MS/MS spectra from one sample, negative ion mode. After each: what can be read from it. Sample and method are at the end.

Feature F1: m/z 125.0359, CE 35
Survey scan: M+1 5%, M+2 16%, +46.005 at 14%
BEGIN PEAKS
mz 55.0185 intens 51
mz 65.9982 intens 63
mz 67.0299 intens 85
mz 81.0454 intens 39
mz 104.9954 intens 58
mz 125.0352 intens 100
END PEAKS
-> Likely formula C5H6N2O2 ([M-H]-, ion C5H5N2O2-). tR 6.4 min.
Peaks:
  55.0185 C3H3O- (loss of C2H2N2O)
  65.9982 C3NO- (loss of C2H5NO)
  67.0299 C3H3N2- (loss of C2H2O2)
  81.0454 C4H5N2- (loss of CO2)
  125.0352 C5H5N2O2- precursor
Structure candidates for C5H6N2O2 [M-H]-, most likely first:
  48% 1-Imidazoleacetic acid, O=C(O)Cn1ccnc1
  6% 5-prop-1-en-2-yl-3H-1,3,4-oxadiazol-2-one, C=C(C)c1n[nH]c(=O)o1
  5% N-(4-methyl-1,3-oxazol-5-yl)formamide, Cc1ncoc1NC=O
  41% not listed

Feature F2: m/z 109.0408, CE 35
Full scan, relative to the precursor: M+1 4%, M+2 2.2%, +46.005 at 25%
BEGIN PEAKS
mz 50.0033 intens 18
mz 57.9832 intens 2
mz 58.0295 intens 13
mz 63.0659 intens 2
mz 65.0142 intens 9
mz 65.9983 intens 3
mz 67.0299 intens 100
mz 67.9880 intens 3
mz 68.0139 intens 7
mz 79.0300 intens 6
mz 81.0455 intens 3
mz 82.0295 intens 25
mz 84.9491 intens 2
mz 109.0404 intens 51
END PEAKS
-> Likely formula C5H6N2O ([M-H]-, ion C5H5N2O-). tR 6.4 min.
Peaks:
  50.0033 C3N- (loss of C2H5NO)
  65.0142 C3HN2- (loss of C2H4O)
  67.0299 C3H3N2- (loss of C2H2O)
  68.0139 C3H2NO- (loss of C2H3N)
  79.0300 C4H3N2- (loss of CH2O)
  82.0295 C4H4NO- (loss of HCN)
  109.0404 C5H5N2O- precursor
Structure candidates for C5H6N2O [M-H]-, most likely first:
  48% N-[(Z)-2-cyanoethenyl]acetamide, CC(=O)NC=CC#N
  8% N-(1-cyanoethenyl)acetamide, C=C(C#N)NC(C)=O
  44% not listed

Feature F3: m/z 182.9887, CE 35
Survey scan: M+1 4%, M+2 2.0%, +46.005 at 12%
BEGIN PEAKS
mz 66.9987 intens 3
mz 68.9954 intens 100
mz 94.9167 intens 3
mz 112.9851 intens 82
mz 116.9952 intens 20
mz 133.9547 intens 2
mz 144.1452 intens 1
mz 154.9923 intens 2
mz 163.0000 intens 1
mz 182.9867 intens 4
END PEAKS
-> Composition C3HF6O2-; not identified further. Likely class: Organooxygen compounds. tR 6.6 min.
Peaks:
  68.9954 CF3-
  112.9851 C2F3O2- (loss of CHF3)
  182.9867 C3HF6O2- precursor

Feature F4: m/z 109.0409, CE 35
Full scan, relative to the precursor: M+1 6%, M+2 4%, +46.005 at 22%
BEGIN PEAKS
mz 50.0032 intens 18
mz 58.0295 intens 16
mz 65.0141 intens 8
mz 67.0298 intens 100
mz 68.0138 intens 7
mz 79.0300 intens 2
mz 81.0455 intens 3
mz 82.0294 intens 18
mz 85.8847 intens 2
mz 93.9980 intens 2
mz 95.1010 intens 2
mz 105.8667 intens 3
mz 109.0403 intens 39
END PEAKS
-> Likely formula C5H6N2O ([M-H]-, ion C5H5N2O-). tR 6.6 min.
Peaks:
  50.0032 C3N- (loss of C2H5NO)
  65.0141 C3HN2- (loss of C2H4O)
  67.0298 C3H3N2- (loss of C2H2O)
  68.0138 C3H2NO- (loss of C2H3N)
  82.0294 C4H4NO- (loss of HCN)
  109.0403 C5H5N2O- precursor
Structure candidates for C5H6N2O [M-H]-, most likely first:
  31% N-[(Z)-2-cyanoethenyl]acetamide, CC(=O)NC=CC#N
  12% N-(1-cyanoethenyl)acetamide, C=C(C#N)NC(C)=O
  4% 1-Acetylimidazole, CC(=O)n1ccnc1
  53% not listed

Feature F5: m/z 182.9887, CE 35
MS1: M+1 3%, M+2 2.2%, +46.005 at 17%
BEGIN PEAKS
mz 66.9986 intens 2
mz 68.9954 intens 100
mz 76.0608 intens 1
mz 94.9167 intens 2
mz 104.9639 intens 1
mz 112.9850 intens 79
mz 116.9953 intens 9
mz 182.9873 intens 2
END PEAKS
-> Composition C3HF6O2-; not identified further. Likely class: Organooxygen compounds. tR 6.4 min.
Peaks:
  68.9954 CF3-
  112.9850 C2F3O2- (loss of CHF3)
  182.9873 C3HF6O2- precursor

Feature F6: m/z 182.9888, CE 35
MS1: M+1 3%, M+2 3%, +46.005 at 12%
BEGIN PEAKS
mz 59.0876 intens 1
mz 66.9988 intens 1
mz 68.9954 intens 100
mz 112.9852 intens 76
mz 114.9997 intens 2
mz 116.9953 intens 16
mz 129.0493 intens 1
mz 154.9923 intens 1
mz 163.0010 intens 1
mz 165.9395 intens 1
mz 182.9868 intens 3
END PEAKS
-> Composition C3HF6O2-; not identified further. Likely class: Organooxygen compounds. tR 6.5 min.
Peaks:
  68.9954 CF3-
  112.9852 C2F3O2- (loss of CHF3)
  182.9868 C3HF6O2- precursor

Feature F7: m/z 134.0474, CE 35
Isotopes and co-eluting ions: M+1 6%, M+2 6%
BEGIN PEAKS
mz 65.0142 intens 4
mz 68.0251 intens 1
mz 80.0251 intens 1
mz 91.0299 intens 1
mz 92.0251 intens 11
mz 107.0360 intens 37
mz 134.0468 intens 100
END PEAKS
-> C5H5N5, seen as [M-H]-. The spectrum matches Adenine, Nc1ncnc2[nH]cnc12 (MSI level 2). Compound class: Organoheterocyclic compounds / Imidazopyrimidines. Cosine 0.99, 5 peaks. tR 6.6 min.
Peaks:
  65.0142 C3HN2- (loss of C2H3N3)
  80.0251 C3H2N3- (loss of C2H2N2)
  92.0251 C4H2N3- (loss of CH2N2)
  107.0360 C4H3N4- (loss of HCN)
  134.0468 C5H4N5- precursor

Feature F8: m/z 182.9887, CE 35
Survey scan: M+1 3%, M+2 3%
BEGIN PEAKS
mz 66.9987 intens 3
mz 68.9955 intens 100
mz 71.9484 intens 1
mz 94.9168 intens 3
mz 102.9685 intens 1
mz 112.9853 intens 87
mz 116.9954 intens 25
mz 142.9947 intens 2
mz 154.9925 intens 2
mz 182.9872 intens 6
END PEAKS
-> Composition C3HF6O2-; not identified further. Likely class: Organooxygen compounds. tR 6.6 min.
Peaks:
  68.9955 CF3-
  112.9853 C2F3O2- (loss of CHF3)
  182.9872 C3HF6O2- precursor

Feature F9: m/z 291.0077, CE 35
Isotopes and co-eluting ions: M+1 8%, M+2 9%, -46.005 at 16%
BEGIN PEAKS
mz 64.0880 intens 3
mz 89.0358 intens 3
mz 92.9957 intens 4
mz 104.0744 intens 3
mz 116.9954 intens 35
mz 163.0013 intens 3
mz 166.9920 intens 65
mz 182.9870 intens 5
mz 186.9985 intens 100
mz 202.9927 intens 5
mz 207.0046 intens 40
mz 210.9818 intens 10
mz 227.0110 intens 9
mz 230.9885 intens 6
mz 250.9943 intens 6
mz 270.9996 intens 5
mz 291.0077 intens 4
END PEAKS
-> Unassigned. tR 6.6 min.

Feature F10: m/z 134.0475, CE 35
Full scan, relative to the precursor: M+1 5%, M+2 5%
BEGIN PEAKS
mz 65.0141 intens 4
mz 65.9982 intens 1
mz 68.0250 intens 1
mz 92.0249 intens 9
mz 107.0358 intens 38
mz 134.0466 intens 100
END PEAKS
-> C5H5N5, seen as [M-H]-; assigned to Adenine, Nc1nc[nH]c2ncnc1-2. tR 6.6 min.
Peaks:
  65.0141 C3HN2- (loss of C2H3N3)
  92.0249 C4H2N3- (loss of CH2N2)
  107.0358 C4H3N4- (loss of HCN)
  134.0466 C5H4N5- precursor
Structure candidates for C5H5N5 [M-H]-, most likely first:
  95% Adenine, Nc1nc[nH]c2ncnc1-2
  5% not listed

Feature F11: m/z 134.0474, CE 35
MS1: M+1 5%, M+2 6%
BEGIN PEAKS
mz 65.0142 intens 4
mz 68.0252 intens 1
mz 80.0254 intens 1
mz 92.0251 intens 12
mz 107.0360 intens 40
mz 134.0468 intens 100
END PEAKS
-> C5H5N5, seen as [M-H]-. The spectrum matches Adenine, Nc1ncnc2[nH]cnc12 (MSI level 2). Class: Organoheterocyclic compounds > Imidazopyrimidines. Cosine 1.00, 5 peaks. tR 6.5 min.
Peaks:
  65.0142 C3HN2- (loss of C2H3N3)
  80.0254 C3H2N3- (loss of C2H2N2)
  92.0251 C4H2N3- (loss of CH2N2)
  107.0360 C4H3N4- (loss of HCN)
  134.0468 C5H4N5- precursor

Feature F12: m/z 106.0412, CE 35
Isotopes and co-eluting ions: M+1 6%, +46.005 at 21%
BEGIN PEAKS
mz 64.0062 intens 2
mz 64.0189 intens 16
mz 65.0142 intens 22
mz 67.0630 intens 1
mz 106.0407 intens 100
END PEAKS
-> Composition C5H4N3-; not identified further. May be an in-source fragment. tR 6.6 min.
Peaks:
  64.0189 C4H2N- (loss of CH2N2)
  65.0142 C3HN2- (loss of C2H3N)
  106.0407 C5H4N3- precursor

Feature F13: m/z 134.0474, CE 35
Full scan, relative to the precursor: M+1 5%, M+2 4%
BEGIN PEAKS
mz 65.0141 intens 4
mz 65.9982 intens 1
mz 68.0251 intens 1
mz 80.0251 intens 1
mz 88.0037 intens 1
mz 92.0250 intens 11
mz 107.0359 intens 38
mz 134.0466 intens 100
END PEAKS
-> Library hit: Adenine; C5H5N5; [M-H]-; Nc1ncnc2[nH]cnc12. (Organoheterocyclic compounds > Imidazopyrimidines). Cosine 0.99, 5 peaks. tR 6.6 min.
Peaks:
  65.0141 C3HN2- (loss of C2H3N3)
  80.0251 C3H2N3- (loss of C2H2N2)
  92.0250 C4H2N3- (loss of CH2N2)
  107.0359 C4H3N4- (loss of HCN)
  134.0466 C5H4N5- precursor

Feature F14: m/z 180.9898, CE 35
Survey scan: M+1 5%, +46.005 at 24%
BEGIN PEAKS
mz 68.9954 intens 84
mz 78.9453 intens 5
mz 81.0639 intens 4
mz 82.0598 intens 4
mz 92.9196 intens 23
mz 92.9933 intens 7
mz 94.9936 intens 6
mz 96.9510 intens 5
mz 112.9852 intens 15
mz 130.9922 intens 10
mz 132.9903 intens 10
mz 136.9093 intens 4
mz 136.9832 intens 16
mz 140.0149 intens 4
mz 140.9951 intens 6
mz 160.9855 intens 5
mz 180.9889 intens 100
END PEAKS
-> Composition C4F7-; not identified further. Another ion of the same compound would help confirm this. tR 6.4 min.
Peaks:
  68.9954 CF3-
  130.9922 C3F5- (loss of CF2)
  180.9889 C4F7- precursor

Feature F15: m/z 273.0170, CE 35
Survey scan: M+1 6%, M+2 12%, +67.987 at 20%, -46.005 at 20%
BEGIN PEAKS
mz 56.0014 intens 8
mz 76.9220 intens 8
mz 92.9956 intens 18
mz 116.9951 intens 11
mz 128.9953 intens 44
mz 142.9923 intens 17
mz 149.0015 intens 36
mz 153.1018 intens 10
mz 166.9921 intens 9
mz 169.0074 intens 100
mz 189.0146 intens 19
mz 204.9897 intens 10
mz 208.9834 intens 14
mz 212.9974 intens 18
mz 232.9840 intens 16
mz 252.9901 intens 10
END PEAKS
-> Unknown. tR 6.6 min.

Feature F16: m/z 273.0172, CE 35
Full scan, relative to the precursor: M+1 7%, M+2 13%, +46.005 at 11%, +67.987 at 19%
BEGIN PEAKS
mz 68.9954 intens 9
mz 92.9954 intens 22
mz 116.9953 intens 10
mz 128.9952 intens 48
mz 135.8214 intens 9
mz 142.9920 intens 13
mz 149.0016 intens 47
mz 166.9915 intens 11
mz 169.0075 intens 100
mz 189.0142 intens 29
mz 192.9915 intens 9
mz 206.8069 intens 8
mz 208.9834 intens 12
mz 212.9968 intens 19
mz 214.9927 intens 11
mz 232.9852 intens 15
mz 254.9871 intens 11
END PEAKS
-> No confident match or formula. tR 6.5 min.

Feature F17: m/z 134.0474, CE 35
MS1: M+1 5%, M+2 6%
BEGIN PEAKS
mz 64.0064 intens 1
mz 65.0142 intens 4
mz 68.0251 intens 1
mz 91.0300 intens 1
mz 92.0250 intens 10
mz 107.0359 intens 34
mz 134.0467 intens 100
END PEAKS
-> C5H5N5, seen as [M-H]-; assigned to Adenine, Nc1nc[nH]c2ncnc1-2. tR 6.5 min.
Peaks:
  65.0142 C3HN2- (loss of C2H3N3)
  92.0250 C4H2N3- (loss of CH2N2)
  107.0359 C4H3N4- (loss of HCN)
  134.0467 C5H4N5- precursor
Structure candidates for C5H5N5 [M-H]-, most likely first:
  95% Adenine, Nc1nc[nH]c2ncnc1-2
  5% not listed

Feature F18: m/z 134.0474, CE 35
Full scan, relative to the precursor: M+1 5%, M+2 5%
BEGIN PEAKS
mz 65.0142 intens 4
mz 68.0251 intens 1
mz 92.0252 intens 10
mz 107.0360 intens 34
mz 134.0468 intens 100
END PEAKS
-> C5H5N5, seen as [M-H]-; assigned to Adenine, Nc1nc[nH]c2ncnc1-2. tR 6.4 min.
Peaks:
  65.0142 C3HN2- (loss of C2H3N3)
  92.0252 C4H2N3- (loss of CH2N2)
  107.0360 C4H3N4- (loss of HCN)
  134.0468 C5H4N5- precursor
Structure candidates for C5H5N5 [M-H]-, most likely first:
  95% Adenine, Nc1nc[nH]c2ncnc1-2
  5% not listed

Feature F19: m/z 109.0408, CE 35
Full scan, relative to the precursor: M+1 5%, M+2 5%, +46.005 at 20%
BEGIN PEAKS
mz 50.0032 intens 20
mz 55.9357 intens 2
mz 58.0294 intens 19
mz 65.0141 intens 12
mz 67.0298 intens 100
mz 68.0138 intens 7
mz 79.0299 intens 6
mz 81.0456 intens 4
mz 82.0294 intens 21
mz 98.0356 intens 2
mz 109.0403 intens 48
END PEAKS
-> Likely formula C5H6N2O ([M-H]-, ion C5H5N2O-). tR 6.5 min.
Peaks:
  50.0032 C3N- (loss of C2H5NO)
  65.0141 C3HN2- (loss of C2H4O)
  67.0298 C3H3N2- (loss of C2H2O)
  68.0138 C3H2NO- (loss of C2H3N)
  79.0299 C4H3N2- (loss of CH2O)
  82.0294 C4H4NO- (loss of HCN)
  109.0403 C5H5N2O- precursor
Structure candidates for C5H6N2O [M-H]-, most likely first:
  31% N-[(Z)-2-cyanoethenyl]acetamide, CC(=O)NC=CC#N
  12% N-(1-cyanoethenyl)acetamide, C=C(C#N)NC(C)=O
  4% 1-Acetylimidazole, CC(=O)n1ccnc1
  53% not listed

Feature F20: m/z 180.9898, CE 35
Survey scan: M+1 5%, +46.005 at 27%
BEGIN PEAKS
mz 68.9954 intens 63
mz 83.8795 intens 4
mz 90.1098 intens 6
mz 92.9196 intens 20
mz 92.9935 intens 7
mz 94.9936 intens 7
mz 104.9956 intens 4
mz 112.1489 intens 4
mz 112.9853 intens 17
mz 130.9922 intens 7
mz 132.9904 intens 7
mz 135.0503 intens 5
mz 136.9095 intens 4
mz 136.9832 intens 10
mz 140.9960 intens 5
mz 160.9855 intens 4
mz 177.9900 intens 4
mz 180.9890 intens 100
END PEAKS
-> Composition C4F7-; not identified further. Another ion of the same compound would help confirm this. tR 6.5 min.
Peaks:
  68.9954 CF3-
  130.9922 C3F5- (loss of CF2)
  180.9890 C4F7- precursor

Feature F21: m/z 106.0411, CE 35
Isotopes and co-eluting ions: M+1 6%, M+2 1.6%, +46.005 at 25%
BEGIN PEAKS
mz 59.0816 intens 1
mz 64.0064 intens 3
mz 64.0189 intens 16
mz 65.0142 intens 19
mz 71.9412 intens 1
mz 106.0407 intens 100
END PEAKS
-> Composition C5H4N3-; not identified further. May be an in-source fragment. tR 6.4 min.
Peaks:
  64.0064 C3N2-•
  64.0189 C4H2N- (loss of CH2N2)
  65.0142 C3HN2- (loss of C2H3N)
  106.0407 C5H4N3- precursor

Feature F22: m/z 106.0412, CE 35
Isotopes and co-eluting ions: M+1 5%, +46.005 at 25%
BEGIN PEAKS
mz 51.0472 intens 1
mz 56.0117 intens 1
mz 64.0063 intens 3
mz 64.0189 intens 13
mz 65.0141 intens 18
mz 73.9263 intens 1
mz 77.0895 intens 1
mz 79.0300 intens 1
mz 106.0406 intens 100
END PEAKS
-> Composition C5H4N3-; not identified further. May be an in-source fragment. tR 6.5 min.
Peaks:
  64.0063 C3N2-•
  64.0189 C4H2N- (loss of CH2N2)
  65.0141 C3HN2- (loss of C2H3N)
  79.0300 C4H3N2- (loss of HCN)
  106.0406 C5H4N3- precursor

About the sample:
Organism or sample type: Homo sapiens
Instrument: Thermo Orbitrap Fusion Lumos Tribrid
Study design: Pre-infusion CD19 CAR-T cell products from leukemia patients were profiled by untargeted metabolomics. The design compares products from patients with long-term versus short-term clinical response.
Clinical group: leukemia
Material: pre-infusion CD19 CAR-T cells
Method: reversed-phase negative mode
This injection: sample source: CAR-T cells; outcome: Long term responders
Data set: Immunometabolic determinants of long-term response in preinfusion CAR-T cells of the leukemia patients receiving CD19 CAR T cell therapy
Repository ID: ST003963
